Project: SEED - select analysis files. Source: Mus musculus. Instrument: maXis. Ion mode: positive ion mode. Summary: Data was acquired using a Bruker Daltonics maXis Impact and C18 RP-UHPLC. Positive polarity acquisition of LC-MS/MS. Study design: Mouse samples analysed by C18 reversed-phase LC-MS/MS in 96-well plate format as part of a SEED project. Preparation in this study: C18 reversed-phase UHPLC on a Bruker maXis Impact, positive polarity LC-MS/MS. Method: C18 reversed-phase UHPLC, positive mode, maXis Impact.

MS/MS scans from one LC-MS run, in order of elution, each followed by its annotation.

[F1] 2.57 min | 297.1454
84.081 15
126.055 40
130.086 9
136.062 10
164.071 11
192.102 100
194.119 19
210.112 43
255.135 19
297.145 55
C14H21N2O5+; most likely C14H20N2O5 as [M+H]+. No structure assigned. Class: Carboxylic acids and derivatives.
Peak assignments: 84.081: C5H10N+ | 126.055: C6H8NO2+ loss of C8H13NO3 | 130.086: C6H12NO2+ loss of C8H9NO3 | 136.062: C4H10NO4+ loss of C10H11NO | 164.071: C9H10NO2+ loss of C5H11NO3 | 192.102: C11H14NO2+ loss of C3H7NO3 | 194.119: C11H16NO2+ loss of C3H5NO3 | 210.112: C11H16NO3+ loss of C3H5NO2 | 255.135: C12H19N2O4+ loss of C2H2O | 297.145: C14H21N2O5+ precursor
Candidates for C14H20N2O5 [M+H]+, with the chance of each: CC(=O)NC(CCCCn1cc(O)c(=O)cc1C)C(=O)O (in silico) (0.07) | CC(=O)NC(CCCCn1ccc(=O)c(O)c1C)C(=O)O (in silico) (0.05) | CC(=O)NC(CCCCNCC(=O)c1ccco1)C(=O)O (in silico) (0.04) | other (0.84)

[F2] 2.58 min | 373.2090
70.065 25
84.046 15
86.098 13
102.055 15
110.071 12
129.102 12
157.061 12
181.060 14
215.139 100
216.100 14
Composition C16H29N4O6+; not identified further. Another ion of the same compound would help confirm this.
Peak assignments: 70.065: C4H8N+ | 86.098: C5H12N+ | 102.055: C4H8NO2+ | 110.071: C5H8N3+ | 129.102: C6H13N2O+ | 157.061: C6H9N2O3+ | 181.060: C8H9N2O3+ loss of C8H20N2O3 | 215.139: C10H19N2O3+ loss of C6H10N2O3

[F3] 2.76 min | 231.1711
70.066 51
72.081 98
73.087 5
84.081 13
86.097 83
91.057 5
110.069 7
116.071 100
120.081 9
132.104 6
C11H23N2O3+; most likely C11H22N2O3 as [M+H]+. No structure assigned. Class: Carboxylic acids and derivatives.
Peak assignments: 70.066: C4H8N+ loss of C7H15NO3 | 72.081: C4H10N+ loss of C7H13NO3 | 84.081: C5H10N+ loss of C6H13NO3 | 86.097: C5H12N+ loss of C6H11NO3 | 116.071: C5H10NO2+ loss of C6H13NO

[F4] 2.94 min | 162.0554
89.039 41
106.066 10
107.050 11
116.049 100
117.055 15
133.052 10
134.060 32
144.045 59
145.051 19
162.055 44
Composition C9H8NO2+; not identified further. Class: Quinolines and derivatives.
Peak assignments: 89.039: C7H5+ loss of C2H3NO2 | 106.066: C7H8N+ loss of C2O2 | 107.050: C7H7O+ loss of C2HNO | 116.049: C8H6N+ loss of CH2O2 | 134.060: C8H8NO+ loss of CO | 144.045: C9H6NO+ loss of H2O | 162.055: C9H8NO2+ precursor

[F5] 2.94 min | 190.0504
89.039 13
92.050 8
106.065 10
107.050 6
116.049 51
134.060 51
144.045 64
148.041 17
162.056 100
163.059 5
Composition C10H8NO3+; not identified further.
Peak assignments: 89.039: C7H5+ loss of C3H3NO3 | 92.050: C6H6N+ loss of C4H2O3 | 106.065: C7H8N+ loss of C3O3 | 107.050: C7H7O+ loss of C3HNO2 | 116.049: C8H6N+ loss of C2H2O3 | 134.060: C8H8NO+ loss of C2O2 | 144.045: C9H6NO+ loss of CH2O2 | 148.041: C8H6NO2+ loss of C2H2O | 162.056: C9H8NO2+ loss of CO

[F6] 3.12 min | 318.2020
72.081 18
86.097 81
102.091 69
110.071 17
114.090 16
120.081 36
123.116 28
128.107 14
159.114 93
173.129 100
C14H28N3O5+; most likely C14H27N3O5 as [M+H]+. No structure assigned. Class: Carboxylic acids and derivatives.
Peak assignments: 72.081: C4H10N+ | 86.097: C5H12N+ | 102.091: C5H12NO+ | 110.071: C5H8N3+ | 123.116: C9H15+ loss of C5H13N3O5 | 128.107: C7H14NO+ loss of C7H14N2O4 | 159.114: C7H15N2O2+ loss of C7H13NO3 | 173.129: C8H17N2O2+ loss of C6H11NO3
Candidates for C14H27N3O5 [M+H]+, with the chance of each: Ser-Val-Leu, CC(C)CC(NC(=O)C(NC(=O)C(N)CO)C(C)C)C(=O)O (0.13) | Ser-Val-Ile, CCC(C)C(NC(=O)C(NC(=O)C(N)CO)C(C)C)C(=O)O (0.07) | other (0.80)

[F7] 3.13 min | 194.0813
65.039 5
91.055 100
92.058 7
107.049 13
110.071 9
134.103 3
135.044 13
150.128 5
Composition C10H12NO3+; not identified further.
Peak assignments: 65.039: C5H5+ loss of C5H7NO3 | 91.055: C7H7+ loss of C3H5NO3 | 107.049: C7H7O+ loss of C3H5NO2 | 135.044: C8H7O2+ loss of C2H5NO

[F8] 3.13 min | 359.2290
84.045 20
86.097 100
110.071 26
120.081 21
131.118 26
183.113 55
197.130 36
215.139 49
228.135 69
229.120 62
C16H31N4O5+; most likely C16H30N4O5 as [M+H]+. No structure assigned.
Peak assignments: 84.045: C4H6NO+ | 86.097: C5H12N+ | 110.071: C5H8N3+ | 131.118: C6H15N2O+ | 183.113: C9H15N2O2+ loss of C7H16N2O3 | 197.130: C10H17N2O2+ loss of C6H14N2O3 | 215.139: C10H19N2O3+ loss of C6H12N2O2 | 228.135: C10H18N3O3+ loss of C6H13NO2
Candidates for C16H30N4O5 [M+H]+, with the chance of each: Ile-Gln-Val, CCC(C)C(N)C(=O)NC(CCC(N)=O)C(=O)NC(C(=O)O)C(C)C (0.19) | Leu-Gln-Val, CC(C)CC(N)C(=O)NC(CCC(N)=O)C(=O)NC(C(=O)O)C(C)C (0.09) | other (0.72)
